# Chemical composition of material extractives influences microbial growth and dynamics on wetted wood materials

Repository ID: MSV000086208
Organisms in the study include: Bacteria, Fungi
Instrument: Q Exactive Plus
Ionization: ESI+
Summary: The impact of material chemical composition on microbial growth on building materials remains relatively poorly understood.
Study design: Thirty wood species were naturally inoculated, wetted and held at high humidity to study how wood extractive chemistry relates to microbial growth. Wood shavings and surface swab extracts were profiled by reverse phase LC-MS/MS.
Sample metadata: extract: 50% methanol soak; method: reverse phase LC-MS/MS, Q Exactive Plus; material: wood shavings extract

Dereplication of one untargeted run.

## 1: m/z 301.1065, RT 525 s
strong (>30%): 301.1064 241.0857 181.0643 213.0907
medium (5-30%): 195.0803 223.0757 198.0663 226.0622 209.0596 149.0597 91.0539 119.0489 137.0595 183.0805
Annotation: Likely formula C17H16O5 ([M+H]+, ion C17H17O5+).
Fragment ions: 91.0539 C7H7+ | 119.0489 C8H7O+ (loss of C9H10O4) | 137.0595 C8H9O2+ (loss of C9H8O3) | 149.0597 C9H9O2+ (loss of C8H8O3) | 181.0643 C13H9O+ (loss of C4H8O4) | 183.0805 C13H11O+ (loss of C4H6O4) | 195.0803 C14H11O+ (loss of C3H6O4) | 198.0663 C13H10O2+• | 209.0596 C14H9O2+ (loss of C3H8O3) | 213.0907 C14H13O2+ (loss of C3H4O3) | 223.0757 C15H11O2+ (loss of C2H6O3) | 226.0622 C14H10O3+• | 241.0857 C15H13O3+ (loss of C2H4O2) | 301.1064 C17H17O5+ precursor

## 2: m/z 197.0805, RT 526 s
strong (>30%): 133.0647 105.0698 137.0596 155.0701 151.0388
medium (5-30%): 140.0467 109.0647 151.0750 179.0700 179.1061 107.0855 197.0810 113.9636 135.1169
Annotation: Likely formula C10H12O4 ([M+H]+, ion C10H13O4+).
Fragment ions: 105.0698 C8H9+ (loss of C2H4O4) | 107.0855 C8H11+ (loss of C2H2O4) | 109.0647 C7H9O+ (loss of C3H4O3) | 133.0647 C9H9O+ (loss of CH2O2 + H2O) | 137.0596 C8H9O2+ (loss of C2H4O2) | 140.0467 C7H8O3+• | 151.0388 C8H7O3+ (loss of C2H6O) | 151.0750 C9H11O2+ (loss of CH2O2) | 155.0701 C8H11O3+ (loss of C2H2O) | 179.0700 C10H11O3+ (loss of H2O) | 197.0810 C10H13O4+ precursor

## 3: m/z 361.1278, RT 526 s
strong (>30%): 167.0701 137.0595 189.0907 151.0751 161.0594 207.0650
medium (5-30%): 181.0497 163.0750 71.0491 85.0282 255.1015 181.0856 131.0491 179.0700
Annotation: Ion formula C19H21O7+; adduct and structure open.
Fragment ions: 71.0491 C4H7O+ | 85.0282 C4H5O2+ | 131.0491 C9H7O+ | 137.0595 C8H9O2+ | 151.0751 C9H11O2+ | 161.0594 C10H9O2+ | 163.0750 C10H11O2+ (loss of C9H10O5) | 167.0701 C9H11O3+ (loss of C10H10O4) | 179.0700 C10H11O3+ (loss of C9H10O4) | 181.0497 C9H9O4+ (loss of C10H12O3) | 181.0856 C10H13O3+ (loss of C9H8O4) | 189.0907 C12H13O2+ (loss of C7H8O5) | 207.0650 C11H11O4+ (loss of C8H10O3) | 255.1015 C16H15O3+ (loss of C3H6O4)

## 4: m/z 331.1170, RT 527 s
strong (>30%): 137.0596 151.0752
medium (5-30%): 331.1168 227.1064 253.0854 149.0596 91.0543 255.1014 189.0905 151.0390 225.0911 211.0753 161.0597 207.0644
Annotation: Ion formula probably C18H19O6+.
Fragment ions: 91.0543 C7H7+ | 137.0596 C8H9O2+ (loss of C10H10O4) | 149.0596 C9H9O2+ (loss of C9H10O4) | 151.0390 C8H7O3+ (loss of C10H12O3) | 151.0752 C9H11O2+ (loss of C9H8O4) | 161.0597 C10H9O2+ (loss of C8H10O4) | 189.0905 C12H13O2+ (loss of C6H6O4) | 207.0644 C11H11O4+ (loss of C7H8O2) | 211.0753 C14H11O2+ (loss of C4H8O4) | 225.0911 C15H13O2+ (loss of C3H6O4) | 227.1064 C15H15O2+ (loss of C3H4O4) | 253.0854 C16H13O3+ (loss of C2H6O3) | 255.1014 C16H15O3+ (loss of C2H4O3) | 331.1168 C18H19O6+ precursor

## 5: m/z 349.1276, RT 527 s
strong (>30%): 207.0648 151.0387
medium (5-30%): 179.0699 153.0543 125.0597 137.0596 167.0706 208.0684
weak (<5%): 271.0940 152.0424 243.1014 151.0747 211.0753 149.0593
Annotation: Ion formula C18H21O7+; adduct and structure open.
Fragment ions: 125.0597 C7H9O2+ | 137.0596 C8H9O2+ | 151.0387 C8H7O3+ (loss of C10H14O4) | 153.0543 C8H9O3+ (loss of C10H12O4) | 167.0706 C9H11O3+ (loss of C9H10O4) | 179.0699 C10H11O3+ (loss of C8H10O4) | 207.0648 C11H11O4+ (loss of C7H10O3) | 243.1014 C15H15O3+ (loss of C3H6O4)

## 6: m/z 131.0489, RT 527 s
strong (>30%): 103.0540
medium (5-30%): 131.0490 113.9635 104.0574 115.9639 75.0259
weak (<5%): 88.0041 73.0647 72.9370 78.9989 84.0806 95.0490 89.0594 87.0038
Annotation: Ion formula C9H7O+; adduct and structure open.
Fragment ions: 103.0540 C8H7+ (loss of CO) | 131.0490 C9H7O+ precursor

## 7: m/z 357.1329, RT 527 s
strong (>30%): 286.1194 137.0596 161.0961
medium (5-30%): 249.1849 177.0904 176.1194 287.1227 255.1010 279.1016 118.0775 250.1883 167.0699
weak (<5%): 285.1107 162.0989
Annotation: Ion formula C20H21O6+; adduct and structure open.
Fragment ions: 137.0596 C8H9O2+ | 161.0961 C11H13O+ (loss of C9H8O5) | 167.0699 C9H11O3+ (loss of C11H10O3) | 176.1194 C12H16O+• | 177.0904 C11H13O2+ (loss of C9H8O4) | 255.1010 C16H15O3+ (loss of C4H6O3) | 279.1016 C18H15O3+ (loss of C2H6O3) | 285.1107 C17H17O4+ (loss of C3H4O2) | 286.1194 C17H18O4+•

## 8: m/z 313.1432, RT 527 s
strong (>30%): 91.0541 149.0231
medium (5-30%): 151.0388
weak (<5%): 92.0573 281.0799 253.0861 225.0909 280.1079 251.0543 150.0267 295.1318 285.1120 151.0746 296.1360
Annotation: Benzyl butyl phthalate, CCCCOC(=O)c1ccccc1C(=O)OCc1ccccc1 or a close isomer (C19H20O4, [M+H]+). Class: Benzene and substituted derivatives.
Candidates for C19H20O4 [M+H]+, with the chance of each: 0.47 Benzyl butyl phthalate, CCCCOC(=O)c1ccccc1C(=O)OCc1ccccc1 | 0.53 none of these
Fragment ions: 91.0541 C7H7+ | 149.0231 C8H5O3+ (loss of C11H16O) | 151.0388 C8H7O3+ (loss of C11H14O)

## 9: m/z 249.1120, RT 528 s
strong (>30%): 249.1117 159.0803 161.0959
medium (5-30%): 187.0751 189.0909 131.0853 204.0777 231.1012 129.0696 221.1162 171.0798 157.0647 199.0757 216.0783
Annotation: Ion formula C14H17O4+; adduct and structure open.
Fragment ions: 129.0696 C10H9+ (loss of C4H8O4) | 131.0853 C10H11+ (loss of C4H6O4) | 157.0647 C11H9O+ (loss of C3H8O3) | 159.0803 C11H11O+ (loss of C3H6O3) | 161.0959 C11H13O+ (loss of C3H4O3) | 171.0798 C12H11O+ (loss of C2H6O3) | 187.0751 C12H11O2+ (loss of C2H6O2) | 189.0909 C12H13O2+ (loss of C2H4O2) | 199.0757 C13H11O2+ (loss of CH6O2) | 204.0777 C12H12O3+• | 216.0783 C13H12O3+• | 221.1162 C13H17O3+ (loss of CO) | 231.1012 C14H15O3+ (loss of H2O) | 249.1117 C14H17O4+ precursor

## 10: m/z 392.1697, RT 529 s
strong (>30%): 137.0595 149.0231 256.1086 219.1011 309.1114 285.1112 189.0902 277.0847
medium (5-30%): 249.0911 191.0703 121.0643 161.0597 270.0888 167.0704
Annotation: Likely formula C20H22O7 ([M+NH4]+, ion C20H26NO7+).
Fragment ions: 121.0643 C8H9O+ | 137.0595 C8H9O2+ | 149.0231 C8H5O3+ | 161.0597 C10H9O2+ | 167.0704 C9H11O3+ | 189.0902 C12H13O2+ | 191.0703 C11H11O3+ | 219.1011 C13H15O3+ (loss of C7H11NO4) | 249.0911 C17H13O2+ (loss of C3H13NO5) | 256.1086 C16H16O3+• | 270.0888 C16H14O4+• | 277.0847 C18H13O3+ (loss of C2H13NO4) | 285.1112 C17H17O4+ (loss of C3H9NO3) | 309.1114 C19H17O4+ (loss of CH9NO3)

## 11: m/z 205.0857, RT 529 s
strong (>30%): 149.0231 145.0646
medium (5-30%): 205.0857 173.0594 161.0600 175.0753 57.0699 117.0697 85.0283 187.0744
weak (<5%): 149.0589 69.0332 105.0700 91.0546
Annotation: Ion formula C12H13O3+; adduct and structure open. Class: Benzene and substituted derivatives.
Fragment ions: 57.0699 C4H9+ (loss of C8H4O3) | 69.0332 C4H5O+ (loss of C8H8O2) | 85.0283 C4H5O2+ (loss of C8H8O) | 105.0700 C8H9+ (loss of C4H4O3) | 117.0697 C9H9+ (loss of C3H4O3) | 145.0646 C10H9O+ (loss of C2H4O2) | 149.0231 C8H5O3+ (loss of C4H8) | 149.0589 C9H9O2+ (loss of C3H4O) | 161.0600 C10H9O2+ (loss of C2H4O) | 173.0594 C11H9O2+ (loss of CH4O) | 175.0753 C11H11O2+ (loss of CH2O) | 187.0744 C12H11O2+ (loss of H2O) | 205.0857 C12H13O3+ precursor

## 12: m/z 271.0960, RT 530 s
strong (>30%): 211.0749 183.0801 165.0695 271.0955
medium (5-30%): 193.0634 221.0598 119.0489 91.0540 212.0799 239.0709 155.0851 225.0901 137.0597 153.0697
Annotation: Ion formula C16H15O4+; adduct and structure open. Class: Stilbenes.
Fragment ions: 91.0540 C7H7+ (loss of C9H8O4) | 119.0489 C8H7O+ (loss of C8H8O3) | 137.0597 C8H9O2+ (loss of C8H6O2) | 153.0697 C12H9+ (loss of C4H6O4) | 155.0851 C12H11+ (loss of C4H4O4) | 165.0695 C13H9+ (loss of C3H6O4) | 183.0801 C13H11O+ (loss of C3H4O3) | 211.0749 C14H11O2+ (loss of C2H4O2) | 221.0598 C15H9O2+ (loss of CH6O2) | 225.0901 C15H13O2+ (loss of CH2O2) | 239.0709 C15H11O3+ (loss of CH4O) | 271.0955 C16H15O4+ precursor

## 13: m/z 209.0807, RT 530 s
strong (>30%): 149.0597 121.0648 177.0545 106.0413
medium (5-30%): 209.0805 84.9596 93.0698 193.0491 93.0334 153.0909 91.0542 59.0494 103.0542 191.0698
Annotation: Ion formula C11H13O4+; adduct and structure open.
Fragment ions: 59.0494 C3H7O+ (loss of C8H6O3) | 91.0542 C7H7+ (loss of C4H6O4) | 93.0334 C6H5O+ (loss of C5H8O3) | 93.0698 C7H9+ (loss of C4H4O4) | 103.0542 C8H7+ (loss of C3H6O4) | 106.0413 C7H6O+• | 121.0648 C8H9O+ (loss of C3H4O3) | 149.0597 C9H9O2+ (loss of C2H4O2) | 153.0909 C9H13O2+ (loss of C2O2) | 177.0545 C10H9O3+ (loss of CH4O) | 191.0698 C11H11O3+ (loss of H2O) | 193.0491 C10H9O4+ (loss of CH4) | 209.0805 C11H13O4+ precursor

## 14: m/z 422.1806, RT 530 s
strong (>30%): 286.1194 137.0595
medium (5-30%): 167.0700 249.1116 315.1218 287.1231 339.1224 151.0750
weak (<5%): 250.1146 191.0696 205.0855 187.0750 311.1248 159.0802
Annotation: Likely formula C21H24O8 ([M+NH4]+, ion C21H28NO8+).
Fragment ions: 137.0595 C8H9O2+ | 151.0750 C9H11O2+ | 167.0700 C9H11O3+ | 249.1116 C14H17O4+ (loss of C7H11NO4) | 286.1194 C17H18O4+• | 315.1218 C18H19O5+ (loss of C3H9NO3) | 339.1224 C20H19O5+ (loss of CH9NO3)

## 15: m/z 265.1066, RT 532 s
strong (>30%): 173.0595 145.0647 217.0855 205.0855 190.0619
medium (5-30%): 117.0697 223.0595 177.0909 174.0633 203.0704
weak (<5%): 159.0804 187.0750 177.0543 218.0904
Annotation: Ion formula C14H17O5+; adduct and structure open.
Fragment ions: 117.0697 C9H9+ (loss of C5H8O5) | 145.0647 C10H9O+ (loss of C4H8O4) | 159.0804 C11H11O+ (loss of C3H6O4) | 173.0595 C11H9O2+ (loss of C3H8O3) | 177.0909 C11H13O2+ (loss of C3H4O3) | 190.0619 C11H10O3+• | 203.0704 C12H11O3+ (loss of C2H6O2) | 205.0855 C12H13O3+ (loss of C2H4O2) | 217.0855 C13H13O3+ (loss of CH4O2) | 223.0595 C11H11O5+ (loss of C3H6)

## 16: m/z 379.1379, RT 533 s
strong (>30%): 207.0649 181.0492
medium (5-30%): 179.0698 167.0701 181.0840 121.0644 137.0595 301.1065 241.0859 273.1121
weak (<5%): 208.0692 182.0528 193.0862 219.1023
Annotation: Likely formula C19H22O8 ([M+H]+, ion C19H23O8+).
Candidates for C19H22O8 [M+H]+, with the chance of each: 0.19 COc1cc(C(=O)C(CO)c2cc(OC)c(O)c(OC)c2)cc(OC)c1O | 0.07 COc1cc(C(=O)C(CO)Oc2c(OC)cccc2OC)cc(OC)c1O | 0.74 none of these
Fragment ions: 121.0644 C8H9O+ | 137.0595 C8H9O2+ | 167.0701 C9H11O3+ | 179.0698 C10H11O3+ | 181.0492 C9H9O4+ (loss of C10H14O4) | 193.0862 C11H13O3+ (loss of C8H10O5) | 207.0649 C11H11O4+ (loss of C8H12O4) | 241.0859 C15H13O3+ (loss of C4H10O5) | 273.1121 C16H17O4+ (loss of C3H6O4) | 301.1065 C17H17O5+ (loss of C2H6O3)

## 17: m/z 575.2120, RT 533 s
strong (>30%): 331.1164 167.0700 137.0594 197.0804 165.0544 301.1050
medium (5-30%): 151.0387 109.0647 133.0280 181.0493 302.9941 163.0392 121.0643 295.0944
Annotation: Likely formula C29H34O12 ([M+H]+, ion C29H35O12+).
Fragment ions: 109.0647 C7H9O+ | 121.0643 C8H9O+ | 133.0280 C8H5O2+ | 137.0594 C8H9O2+ | 151.0387 C8H7O3+ | 163.0392 C9H7O3+ | 165.0544 C9H9O3+ | 167.0700 C9H11O3+ | 181.0493 C9H9O4+ | 197.0804 C10H13O4+ | 331.1164 C18H19O6+

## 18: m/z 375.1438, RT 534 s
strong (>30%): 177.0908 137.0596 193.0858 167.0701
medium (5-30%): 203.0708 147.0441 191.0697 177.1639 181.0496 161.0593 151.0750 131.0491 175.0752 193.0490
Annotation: Ion formula probably C20H23O7+.
Fragment ions: 131.0491 C9H7O+ | 137.0596 C8H9O2+ | 147.0441 C9H7O2+ | 151.0750 C9H11O2+ | 161.0593 C10H9O2+ | 167.0701 C9H11O3+ | 175.0752 C11H11O2+ | 177.0908 C11H13O2+ (loss of C9H10O5) | 181.0496 C9H9O4+ (loss of C11H14O3) | 191.0697 C11H11O3+ (loss of C9H12O4) | 193.0490 C10H9O4+ (loss of C10H14O3) | 193.0858 C11H13O3+ (loss of C9H10O4) | 203.0708 C12H11O3+ (loss of C8H12O4)

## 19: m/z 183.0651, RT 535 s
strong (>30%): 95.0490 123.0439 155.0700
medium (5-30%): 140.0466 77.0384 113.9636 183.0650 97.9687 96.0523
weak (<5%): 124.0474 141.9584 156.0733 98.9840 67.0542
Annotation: [M+H]+ of Syringaldehyde (C9H10O4); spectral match. COc1cc(C=O)cc(OC)c1O. Belongs to Phenols.
Fragment ions: 67.0542 C5H7+ (loss of C4H4O4) | 77.0384 C6H5+ phenyl | 95.0490 C6H7O+ (loss of C3H4O3) | 123.0439 C7H7O2+ (loss of C2H4O2) | 140.0466 C7H8O3+• | 155.0700 C8H11O3+ (loss of CO) | 183.0650 C9H11O4+ precursor

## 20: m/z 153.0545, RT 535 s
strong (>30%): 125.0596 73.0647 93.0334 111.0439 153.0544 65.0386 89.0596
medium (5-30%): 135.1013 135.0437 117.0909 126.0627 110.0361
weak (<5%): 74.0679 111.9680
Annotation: C8H8O3, [M+H]+: Vanillin or an isomer (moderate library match). COc1cc(C=O)ccc1O Alternative with the same formula: 3-Methylsalicylic acid (Cc1cccc(C(=O)O)c1O). (Phenols).
Fragment ions: 65.0386 C5H5+ (loss of C3H4O3) | 93.0334 C6H5O+ (loss of C2H4O2) | 111.0439 C6H7O2+ (loss of C2H2O) | 125.0596 C7H9O2+ (loss of CO) | 153.0544 C8H9O3+ precursor

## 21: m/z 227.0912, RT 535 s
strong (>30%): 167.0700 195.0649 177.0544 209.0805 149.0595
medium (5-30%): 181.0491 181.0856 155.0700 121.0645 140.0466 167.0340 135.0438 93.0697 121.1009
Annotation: Likely formula C11H14O5 ([M+H]+, ion C11H15O5+).
Fragment ions: 93.0697 C7H9+ (loss of C4H6O5) | 121.0645 C8H9O+ (loss of C3H6O4) | 121.1009 C9H13+ (loss of C2H2O5) | 135.0438 C8H7O2+ (loss of C3H8O3) | 140.0466 C7H8O3+• | 149.0595 C9H9O2+ (loss of C2H6O3) | 155.0700 C8H11O3+ (loss of C3H4O2) | 167.0340 C8H7O4+ (loss of C3H8O) | 167.0700 C9H11O3+ (loss of C2H4O2) | 177.0544 C10H9O3+ (loss of CH6O2) | 181.0491 C9H9O4+ (loss of C2H6O) | 181.0856 C10H13O3+ (loss of CH2O2) | 195.0649 C10H11O4+ (loss of CH4O) | 209.0805 C11H13O4+ (loss of H2O)

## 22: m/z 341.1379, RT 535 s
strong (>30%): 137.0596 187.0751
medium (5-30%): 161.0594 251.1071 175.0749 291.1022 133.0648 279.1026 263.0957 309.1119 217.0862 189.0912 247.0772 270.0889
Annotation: Ion formula C20H21O5+; adduct and structure open.
Fragment ions: 133.0648 C9H9O+ | 137.0596 C8H9O2+ | 161.0594 C10H9O2+ (loss of C10H12O3) | 175.0749 C11H11O2+ (loss of C9H10O3) | 187.0751 C12H11O2+ (loss of C8H10O3) | 189.0912 C12H13O2+ (loss of C8H8O3) | 217.0862 C13H13O3+ (loss of C7H8O2) | 251.1071 C17H15O2+ (loss of C3H6O3) | 291.1022 C19H15O3+ (loss of CH6O2) | 309.1119 C19H17O4+ (loss of CH4O)

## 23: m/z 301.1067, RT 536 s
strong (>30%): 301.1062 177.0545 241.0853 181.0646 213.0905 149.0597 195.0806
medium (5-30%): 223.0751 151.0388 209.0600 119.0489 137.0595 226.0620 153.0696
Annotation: Ion formula C17H17O5+; adduct and structure open.
Fragment ions: 119.0489 C8H7O+ (loss of C9H10O4) | 137.0595 C8H9O2+ (loss of C9H8O3) | 149.0597 C9H9O2+ (loss of C8H8O3) | 151.0388 C8H7O3+ (loss of C9H10O2) | 153.0696 C12H9+ (loss of C5H8O5) | 177.0545 C10H9O3+ (loss of C7H8O2) | 181.0646 C13H9O+ (loss of C4H8O4) | 195.0806 C14H11O+ (loss of C3H6O4) | 209.0600 C14H9O2+ (loss of C3H8O3) | 213.0905 C14H13O2+ (loss of C3H4O3) | 223.0751 C15H11O2+ (loss of C2H6O3) | 226.0620 C14H10O3+• | 241.0853 C15H13O3+ (loss of C2H4O2) | 301.1062 C17H17O5+ precursor

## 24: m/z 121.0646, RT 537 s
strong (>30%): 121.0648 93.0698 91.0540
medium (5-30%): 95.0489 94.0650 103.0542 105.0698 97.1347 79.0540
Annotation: Ion formula C8H9O+; adduct and structure open. Class: Benzene and substituted derivatives.
Fragment ions: 79.0540 C6H7+ (loss of C2H2O) | 91.0540 C7H7+ (loss of CH2O) | 93.0698 C7H9+ (loss of CO) | 95.0489 C6H7O+ (loss of C2H2) | 103.0542 C8H7+ (loss of H2O) | 121.0648 C8H9O+ precursor

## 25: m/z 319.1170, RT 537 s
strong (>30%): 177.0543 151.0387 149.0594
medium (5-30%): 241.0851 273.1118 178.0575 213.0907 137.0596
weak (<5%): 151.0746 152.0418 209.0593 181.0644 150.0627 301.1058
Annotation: Likely formula C17H18O6 ([M+H]+, ion C17H19O6+).
Candidates for C17H18O6 [M+H]+, with the chance of each: 0.41 COc1cc(C(=O)C(CO)c2ccc(O)c(OC)c2)ccc1O | 0.18 Erone, COc1cc(C(=O)C(CO)Oc2ccccc2OC)ccc1O | 0.07 COc1ccc(C(=O)C(O)Cc2ccc(O)c(OC)c2)c(O)c1 | 0.04 COc1ccc(O)c(C(=O)C(CO)c2ccc(OC)c(O)c2)c1 | 0.30 none of these
Fragment ions: 137.0596 C8H9O2+ (loss of C9H10O4) | 149.0594 C9H9O2+ (loss of C8H10O4) | 151.0387 C8H7O3+ (loss of C9H12O3) | 177.0543 C10H9O3+ (loss of C7H10O3) | 213.0907 C14H13O2+ (loss of C3H6O4) | 241.0851 C15H13O3+ (loss of C2H6O3) | 273.1118 C16H17O4+ (loss of CH2O2)

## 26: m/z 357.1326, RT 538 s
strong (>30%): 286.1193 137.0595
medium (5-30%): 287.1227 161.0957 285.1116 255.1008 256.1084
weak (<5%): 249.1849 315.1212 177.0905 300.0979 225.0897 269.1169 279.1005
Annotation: Ion formula C20H21O6+; adduct and structure open.
Fragment ions: 137.0595 C8H9O2+ | 161.0957 C11H13O+ (loss of C9H8O5) | 255.1008 C16H15O3+ (loss of C4H6O3) | 285.1116 C17H17O4+ (loss of C3H4O2) | 286.1193 C17H18O4+• | 315.1212 C18H19O5+ (loss of C2H2O)

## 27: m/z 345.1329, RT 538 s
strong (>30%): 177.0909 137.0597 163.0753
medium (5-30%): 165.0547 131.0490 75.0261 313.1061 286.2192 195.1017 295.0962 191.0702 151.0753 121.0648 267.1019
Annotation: Ion formula C19H21O6+; adduct and structure open.
Fragment ions: 121.0648 C8H9O+ | 131.0490 C9H7O+ | 137.0597 C8H9O2+ | 151.0753 C9H11O2+ (loss of C10H10O4) | 163.0753 C10H11O2+ (loss of C9H10O4) | 165.0547 C9H9O3+ (loss of C10H12O3) | 177.0909 C11H13O2+ (loss of C8H8O4) | 191.0702 C11H11O3+ (loss of C8H10O3) | 195.1017 C11H15O3+ (loss of C8H6O3) | 267.1019 C17H15O3+ (loss of C2H6O3) | 295.0962 C18H15O4+ (loss of CH6O2) | 313.1061 C18H17O5+ (loss of CH4O)

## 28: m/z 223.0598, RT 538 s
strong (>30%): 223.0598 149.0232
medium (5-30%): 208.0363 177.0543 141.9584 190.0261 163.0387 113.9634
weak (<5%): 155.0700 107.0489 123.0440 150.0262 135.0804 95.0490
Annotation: Likely formula C11H10O5 ([M+H]+, ion C11H11O5+).
Candidates for C11H10O5 [M+H]+, with the chance of each: 0.05 ethyl 2-(1,3-benzodioxol-5-yl)-2-oxoacetate, CCOC(=O)C(=O)c1ccc2c(c1)OCO2 | 0.04 2-(2-oxopropoxycarbonyl)benzoic acid, CC(=O)COC(=O)c1ccccc1C(=O)O | 0.03 2-(oxiran-2-ylmethoxycarbonyl)benzoic acid, O=C(O)c1ccccc1C(=O)OCC1CO1 | 0.88 none of these
Fragment ions: 107.0489 C7H7O+ (loss of C4H4O4) | 123.0440 C7H7O2+ (loss of C4H4O3) | 149.0232 C8H5O3+ (loss of C3H6O2) | 163.0387 C9H7O3+ (loss of C2H4O2) | 177.0543 C10H9O3+ (loss of CH2O2) | 208.0363 C10H8O5+• | 223.0598 C11H11O5+ precursor

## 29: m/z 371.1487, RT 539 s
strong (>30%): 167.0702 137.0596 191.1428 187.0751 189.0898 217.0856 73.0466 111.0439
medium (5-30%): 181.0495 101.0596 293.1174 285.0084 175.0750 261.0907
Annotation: Ion formula probably C21H23O6+.
Fragment ions: 101.0596 C5H9O2+ | 111.0439 C6H7O2+ | 137.0596 C8H9O2+ | 167.0702 C9H11O3+ | 175.0750 C11H11O2+ (loss of C10H12O4) | 181.0495 C9H9O4+ (loss of C12H14O2) | 187.0751 C12H11O2+ (loss of C9H12O4) | 189.0898 C12H13O2+ (loss of C9H10O4) | 191.1428 C13H19O+ (loss of C8H4O5) | 217.0856 C13H13O3+ (loss of C8H10O3) | 261.0907 C18H13O2+ (loss of C3H10O4) | 293.1174 C19H17O3+ (loss of C2H6O3)

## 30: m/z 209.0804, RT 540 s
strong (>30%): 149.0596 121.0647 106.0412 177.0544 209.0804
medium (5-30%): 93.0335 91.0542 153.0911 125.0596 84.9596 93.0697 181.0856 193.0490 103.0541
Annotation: Ion formula C11H13O4+; adduct and structure open.
Fragment ions: 91.0542 C7H7+ (loss of C4H6O4) | 93.0335 C6H5O+ (loss of C5H8O3) | 93.0697 C7H9+ (loss of C4H4O4) | 103.0541 C8H7+ (loss of C3H6O4) | 106.0412 C7H6O+• | 121.0647 C8H9O+ (loss of C3H4O3) | 125.0596 C7H9O2+ (loss of C4H4O2) | 149.0596 C9H9O2+ (loss of C2H4O2) | 153.0911 C9H13O2+ (loss of C2O2) | 177.0544 C10H9O3+ (loss of CH4O) | 181.0856 C10H13O3+ (loss of CO) | 193.0490 C10H9O4+ (loss of CH4) | 209.0804 C11H13O4+ precursor

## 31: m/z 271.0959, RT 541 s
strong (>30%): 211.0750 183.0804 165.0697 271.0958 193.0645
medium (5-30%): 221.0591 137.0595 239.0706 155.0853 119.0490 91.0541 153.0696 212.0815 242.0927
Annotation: Ion formula C16H15O4+; adduct and structure open. Class: Stilbenes.
Fragment ions: 91.0541 C7H7+ (loss of C9H8O4) | 119.0490 C8H7O+ (loss of C8H8O3) | 137.0595 C8H9O2+ (loss of C8H6O2) | 153.0696 C12H9+ (loss of C4H6O4) | 155.0853 C12H11+ (loss of C4H4O4) | 165.0697 C13H9+ (loss of C3H6O4) | 183.0804 C13H11O+ (loss of C3H4O3) | 193.0645 C14H9O+ (loss of C2H6O3) | 211.0750 C14H11O2+ (loss of C2H4O2) | 221.0591 C15H9O2+ (loss of CH6O2) | 239.0706 C15H11O3+ (loss of CH4O) | 242.0927 C15H14O3+• | 271.0958 C16H15O4+ precursor

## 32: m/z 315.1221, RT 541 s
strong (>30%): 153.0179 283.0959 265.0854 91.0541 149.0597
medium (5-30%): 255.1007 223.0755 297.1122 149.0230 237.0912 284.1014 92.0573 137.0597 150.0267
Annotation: Likely formula C18H18O5 ([M+H]+, ion C18H19O5+).
Fragment ions: 91.0541 C7H7+ | 137.0597 C8H9O2+ (loss of C10H10O3) | 149.0230 C8H5O3+ (loss of C10H14O2) | 149.0597 C9H9O2+ (loss of C9H10O3) | 153.0179 C7H5O4+ (loss of C11H14O) | 223.0755 C15H11O2+ (loss of C3H8O3) | 237.0912 C16H13O2+ (loss of C2H6O3) | 255.1007 C16H15O3+ (loss of C2H4O2) | 265.0854 C17H13O3+ (loss of CH6O2) | 283.0959 C17H15O4+ (loss of CH4O) | 297.1122 C18H17O4+ (loss of H2O)

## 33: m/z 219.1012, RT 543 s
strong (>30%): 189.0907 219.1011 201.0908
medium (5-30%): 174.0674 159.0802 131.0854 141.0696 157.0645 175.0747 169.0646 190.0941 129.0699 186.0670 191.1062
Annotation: Ion formula C13H15O3+; adduct and structure open.
Fragment ions: 129.0699 C10H9+ (loss of C3H6O3) | 131.0854 C10H11+ (loss of C3H4O3) | 141.0696 C11H9+ (loss of C2H6O3) | 157.0645 C11H9O+ (loss of C2H6O2) | 159.0802 C11H11O+ (loss of C2H4O2) | 169.0646 C12H9O+ (loss of CH6O2) | 174.0674 C11H10O2+• | 175.0747 C11H11O2+ (loss of C2H4O) | 189.0907 C12H13O2+ (loss of CH2O) | 191.1062 C12H15O2+ (loss of CO) | 201.0908 C13H13O2+ (loss of H2O) | 219.1011 C13H15O3+ precursor
